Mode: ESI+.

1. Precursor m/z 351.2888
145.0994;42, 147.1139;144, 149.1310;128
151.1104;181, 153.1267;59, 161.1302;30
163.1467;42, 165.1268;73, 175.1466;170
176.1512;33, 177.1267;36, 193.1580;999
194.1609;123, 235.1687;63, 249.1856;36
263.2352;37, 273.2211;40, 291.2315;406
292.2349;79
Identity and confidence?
Ion C22H39O3+, likely [M+H]+ of C22H38O3; structure open. Estimated probability 0.93. Elutes at 4.9 min.
Peak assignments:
  235.1687 C15H23O2+
  193.1580 C13H21O+
  175.1466 C13H19+
  165.1268 C11H17O+
  153.1267 C10H17O+
  151.1104 C10H15O+
  145.0994 C11H13+

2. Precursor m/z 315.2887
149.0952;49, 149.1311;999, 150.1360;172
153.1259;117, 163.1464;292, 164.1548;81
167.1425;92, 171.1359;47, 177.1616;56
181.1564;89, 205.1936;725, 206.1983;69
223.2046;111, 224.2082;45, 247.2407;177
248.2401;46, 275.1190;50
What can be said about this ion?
Ion C19H39O3+, likely [M+H]+ of C19H38O3; structure open. Likely class: Fatty Acyls. Estimated probability 0.96. Elutes at 4.4 min.
Peak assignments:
  247.2407 C18H31+ loss of CH8O3
  167.1425 C11H19O+
  153.1259 C10H17O+

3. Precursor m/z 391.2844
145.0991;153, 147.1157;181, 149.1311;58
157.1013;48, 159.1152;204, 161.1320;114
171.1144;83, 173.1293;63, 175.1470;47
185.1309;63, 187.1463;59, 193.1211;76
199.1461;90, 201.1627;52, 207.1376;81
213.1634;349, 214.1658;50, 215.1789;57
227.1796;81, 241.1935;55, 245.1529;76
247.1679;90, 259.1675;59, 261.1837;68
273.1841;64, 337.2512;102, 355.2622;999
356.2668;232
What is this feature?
[M+H-H2O]+ of cholic acid (C24H40O5); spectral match. CC(CCC(=O)O)C1CCC2C3C(O)CC4CC(O)CCC4(C)C3CC(O)C12C Alternative with the same formula: CC(CCC(=O)O)C1CCC2(O)C3C(O)CC4CC(O)CCC4(C)C3CCC12C. Compound class: Steroids and steroid derivatives. Elutes at 1.2 min.
Peak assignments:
  355.2622 C24H35O2+ loss of 2 H2O
  337.2512 C24H33O+ loss of 3 H2O
  273.1841 C18H25O2+
  261.1837 C17H25O2+
  259.1675 C17H23O2+
  247.1679 C16H23O2+
  245.1529 C16H21O2+
  241.1935 C18H25+
  215.1789 C16H23+
  213.1634 C16H21+
  207.1376 C13H19O2+
  201.1627 C15H21+
  199.1461 C15H19+
  193.1211 C12H17O2+
  187.1463 C14H19+
  185.1309 C14H17+
  175.1470 C13H19+
  161.1320 C12H17+
  159.1152 C12H15+
  147.1157 C11H15+

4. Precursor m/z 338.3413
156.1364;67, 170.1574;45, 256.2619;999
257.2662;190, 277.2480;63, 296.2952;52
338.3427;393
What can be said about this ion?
The ion is C22H44NO+. Estimated probability 0.99. Elutes at 5.6 min.
Peak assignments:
  338.3427 C22H44NO+ (precursor)
  256.2619 C16H34NO+ loss of C6H10

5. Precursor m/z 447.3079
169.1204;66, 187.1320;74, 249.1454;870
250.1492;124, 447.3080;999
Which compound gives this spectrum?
The ion is C25H44NaO5+. This ion alone may not settle the call. Estimated probability 0.97. Elutes at 4.6 min.
Peak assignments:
  447.3080 C25H44NaO5+ (precursor)
  249.1454 C13H22NaO3+
  187.1320 C10H19O3+
  169.1204 C10H17O2+

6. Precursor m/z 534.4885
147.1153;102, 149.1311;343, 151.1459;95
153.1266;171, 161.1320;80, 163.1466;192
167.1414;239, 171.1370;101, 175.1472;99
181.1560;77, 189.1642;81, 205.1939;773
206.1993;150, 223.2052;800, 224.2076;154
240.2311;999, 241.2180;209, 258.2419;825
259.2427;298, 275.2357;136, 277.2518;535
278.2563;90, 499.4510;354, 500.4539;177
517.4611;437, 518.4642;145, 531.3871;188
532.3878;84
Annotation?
The ion is C34H64NO3+. Estimated probability 0.95. Elutes at 7.2 min.
Peak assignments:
  277.2518 C19H33O+
  275.2357 C19H31O+
  258.2419 C15H32NO2+
  240.2311 C15H30NO+
  223.2052 C15H27O+
  205.1939 C15H25+
  175.1472 C13H19+
  171.1370 C10H19O2+
  167.1414 C11H19O+
  161.1320 C12H17+
  153.1266 C10H17O+
  147.1153 C11H15+

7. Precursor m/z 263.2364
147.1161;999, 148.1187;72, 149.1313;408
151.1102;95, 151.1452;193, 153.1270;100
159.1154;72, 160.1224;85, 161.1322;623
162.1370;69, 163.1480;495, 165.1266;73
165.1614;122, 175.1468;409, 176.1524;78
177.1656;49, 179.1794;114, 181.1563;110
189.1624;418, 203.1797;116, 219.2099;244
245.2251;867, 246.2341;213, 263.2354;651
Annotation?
The ion is C18H31O+. Estimated probability 1.00. Elutes at 2.8 min.
Peak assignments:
  263.2354 C18H31O+ (precursor)
  245.2251 C18H29+ loss of H2O
  219.2099 C16H27+ loss of C2H4O
  189.1624 C14H21+ loss of C4H10O
  179.1794 C13H23+ loss of C5H8O
  175.1468 C13H19+ loss of C5H12O
  165.1266 C11H17O+ loss of C7H14
  161.1322 C12H17+
  153.1270 C10H17O+
  151.1102 C10H15O+
  147.1161 C11H15+

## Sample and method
Acquired on: maXis
Sample metadata: method: LC-MS/MS, maXis Q-ToF, positive mode; run type: standard; material: synthetic acyl ester mixture with fatty acid C19:2
Project: Synthetic mixtures of acyl esters
